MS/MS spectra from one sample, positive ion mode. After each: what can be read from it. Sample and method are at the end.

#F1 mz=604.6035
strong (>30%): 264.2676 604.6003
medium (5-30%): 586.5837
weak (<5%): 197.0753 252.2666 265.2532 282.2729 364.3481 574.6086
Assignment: Fragments are those of a ceramide. Mass fits Cer 18:1;O2/22:0, C40H79NO3, as [M+H-H2O]+. Eluted at 574 s.
Fragment ions: 264.2676 C18H34N+; 265.2532 C18H33O+; 604.6003 precursor

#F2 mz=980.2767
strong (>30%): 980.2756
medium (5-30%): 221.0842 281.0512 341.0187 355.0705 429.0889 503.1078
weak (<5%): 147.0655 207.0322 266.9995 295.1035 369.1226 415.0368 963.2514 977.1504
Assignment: No annotation. Eluted at 576 s.

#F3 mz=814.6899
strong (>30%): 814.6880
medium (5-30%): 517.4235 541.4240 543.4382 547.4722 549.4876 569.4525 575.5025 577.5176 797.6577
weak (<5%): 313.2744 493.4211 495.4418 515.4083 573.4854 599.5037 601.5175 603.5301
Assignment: The ion is C51H92NO6+. Class: Glycerolipids. Eluted at 576 s.
Fragment ions: 313.2744 C19H37O3+; 495.4418 C31H59O4+; 515.4083 C33H55O4+; 517.4235 C33H57O4+; 541.4240 C35H57O4+; 543.4382 C35H59O4+; 547.4722 C35H63O4+; 549.4876 C35H65O4+; 573.4854 C37H65O4+; 575.5025 C37H67O4+; 577.5176 C37H69O4+; 599.5037 C39H67O4+; 601.5175 C39H69O4+; 814.6880 precursor

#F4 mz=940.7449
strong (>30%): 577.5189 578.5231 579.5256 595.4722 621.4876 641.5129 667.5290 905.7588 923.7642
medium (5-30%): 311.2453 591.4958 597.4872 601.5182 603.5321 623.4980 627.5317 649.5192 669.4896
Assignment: Likely formula C61H94O6 ([M+NH4]+, ion C61H98NO6+). Class: Glycerolipids. Eluted at 578 s.
Fragment ions: 577.5189 C37H69O4+; 595.4722 C39H63O4+; 597.4872 C39H65O4+; 601.5182 C39H69O4+; 603.5321 C39H71O4+; 621.4876 C41H65O4+; 627.5317 C41H71O4+; 641.5129 C41H69O5+; 649.5192 C43H69O4+; 667.5290 C43H71O5+; 669.4896 C45H65O4+

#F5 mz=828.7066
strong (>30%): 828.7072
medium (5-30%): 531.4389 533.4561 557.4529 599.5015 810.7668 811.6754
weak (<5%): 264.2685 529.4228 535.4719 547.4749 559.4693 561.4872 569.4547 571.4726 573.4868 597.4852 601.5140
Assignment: triacylglycerol; TG 49:5; C52H90O6; [M+NH4]+. Eluted at 579 s.
Fragment ions: 264.2685 C18H34N+; 529.4228 C34H57O4+; 531.4389 C34H59O4+; 533.4561 C34H61O4+; 535.4719 C34H63O4+; 547.4749 C35H63O4+; 559.4693 C36H63O4+; 561.4872 C36H65O4+; 569.4547 C37H61O4+; 571.4726 C37H63O4+; 573.4868 C37H65O4+; 597.4852 C39H65O4+; 599.5015 C39H67O4+; 828.7072 precursor

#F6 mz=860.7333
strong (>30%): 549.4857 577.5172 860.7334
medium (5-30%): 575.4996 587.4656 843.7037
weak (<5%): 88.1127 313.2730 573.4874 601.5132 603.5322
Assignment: Likely formula C53H94O7 ([M+NH4]+, ion C53H98NO7+). Eluted at 582 s.
Fragment ions: 313.2730 C19H37O3+; 549.4857 C35H65O4+; 573.4874 C37H65O4+; 577.5172 C37H69O4+; 587.4656 C37H63O5+; 603.5322 C39H71O4+; 843.7037 C53H95O7+ (loss of NH3); 860.7334 precursor

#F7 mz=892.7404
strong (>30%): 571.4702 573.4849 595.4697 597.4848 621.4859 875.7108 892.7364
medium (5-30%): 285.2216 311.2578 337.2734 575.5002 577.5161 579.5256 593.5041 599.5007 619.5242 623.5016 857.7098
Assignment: The ion is C57H98NO6+. Class: Glycerolipids. Eluted at 582 s.
Fragment ions: 285.2216 C20H29O+; 311.2578 C19H35O3+; 337.2734 C21H37O3+; 571.4702 C37H63O4+; 573.4849 C37H65O4+; 593.5041 C36H67NO5+•; 595.4697 C39H63O4+; 597.4848 C39H65O4+; 599.5007 C39H67O4+; 621.4859 C41H65O4+; 623.5016 C41H67O4+; 875.7108 C57H95O6+ (loss of NH3); 892.7364 precursor

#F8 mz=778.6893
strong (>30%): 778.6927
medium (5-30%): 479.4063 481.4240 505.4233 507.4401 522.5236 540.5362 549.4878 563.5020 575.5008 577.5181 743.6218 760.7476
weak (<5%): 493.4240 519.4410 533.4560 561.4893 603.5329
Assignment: The ion is C48H92NO6+. Class: Glycerolipids. Eluted at 584 s.
Fragment ions: 481.4240 C30H57O4+; 493.4240 C31H57O4+; 505.4233 C32H57O4+; 507.4401 C32H59O4+; 519.4410 C33H59O4+; 522.5236 C34H68NO2+; 533.4560 C34H61O4+; 540.5362 C34H70NO3+; 549.4878 C35H65O4+; 561.4893 C36H65O4+; 563.5020 C36H67O4+; 575.5008 C37H67O4+; 577.5181 C37H69O4+; 603.5329 C39H71O4+ (loss of C9H21NO2); 778.6927 precursor

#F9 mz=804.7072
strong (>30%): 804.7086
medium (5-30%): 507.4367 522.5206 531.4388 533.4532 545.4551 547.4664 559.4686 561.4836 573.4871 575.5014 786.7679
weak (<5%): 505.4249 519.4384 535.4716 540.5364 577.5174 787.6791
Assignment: triacylglycerol; TG 47:3; C50H90O6; [M+NH4]+. Eluted at 586 s.
Fragment ions: 505.4249 C32H57O4+; 519.4384 C33H59O4+; 531.4388 C34H59O4+; 535.4716 C34H63O4+; 540.5364 C34H70NO3+; 545.4551 C35H61O4+; 573.4871 C37H65O4+; 575.5014 C37H67O4+; 577.5174 C37H69O4+; 787.6791 C50H91O6+ (loss of NH3); 804.7086 precursor

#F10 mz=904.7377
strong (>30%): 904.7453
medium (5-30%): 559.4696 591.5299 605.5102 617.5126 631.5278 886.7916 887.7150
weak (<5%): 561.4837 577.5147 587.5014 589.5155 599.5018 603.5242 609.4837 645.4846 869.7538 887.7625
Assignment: Lipid: TG 55:9 (C58H94O6, [M+NH4]+). Eluted at 587 s.
Fragment ions: 559.4696 C36H63O4+; 587.5014 C38H67O4+; 599.5018 C39H67O4+; 603.5242 C38H69NO4+•; 617.5126 C39H69O5+; 631.5278 C40H71O5+; 645.4846 C43H65O4+; 887.7150 C58H95O6+ (loss of NH3); 904.7453 precursor

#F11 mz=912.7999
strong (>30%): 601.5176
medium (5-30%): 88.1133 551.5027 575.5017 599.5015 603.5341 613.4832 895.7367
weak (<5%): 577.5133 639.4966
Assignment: Lipid: TG 55:5 (C58H102O6, [M+NH4]+). Eluted at 587 s.
Fragment ions: 551.5027 C35H67O4+; 575.5017 C37H67O4+; 599.5015 C39H67O4+; 601.5176 C39H69O4+; 603.5341 C39H71O4+; 613.4832 C39H65O5+

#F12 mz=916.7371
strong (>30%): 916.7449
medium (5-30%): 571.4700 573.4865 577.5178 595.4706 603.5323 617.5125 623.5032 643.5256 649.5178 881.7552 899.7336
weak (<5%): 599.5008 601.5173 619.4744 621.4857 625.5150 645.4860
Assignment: The ion is C59H98NO6+. Class: Glycerolipids. Eluted at 588 s.
Fragment ions: 571.4700 C37H63O4+; 573.4865 C37H65O4+; 577.5178 C37H69O4+; 595.4706 C39H63O4+; 599.5008 C39H67O4+; 601.5173 C39H69O4+; 603.5323 C39H71O4+; 617.5125 C39H69O5+; 619.4744 C41H63O4+; 621.4857 C41H65O4+; 623.5032 C41H67O4+; 645.4860 C43H65O4+; 649.5178 C43H69O4+; 899.7336 C59H97NO5+•; 916.7449 precursor

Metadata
Run type: pooled QC
Method: QTOF positive mode
Title: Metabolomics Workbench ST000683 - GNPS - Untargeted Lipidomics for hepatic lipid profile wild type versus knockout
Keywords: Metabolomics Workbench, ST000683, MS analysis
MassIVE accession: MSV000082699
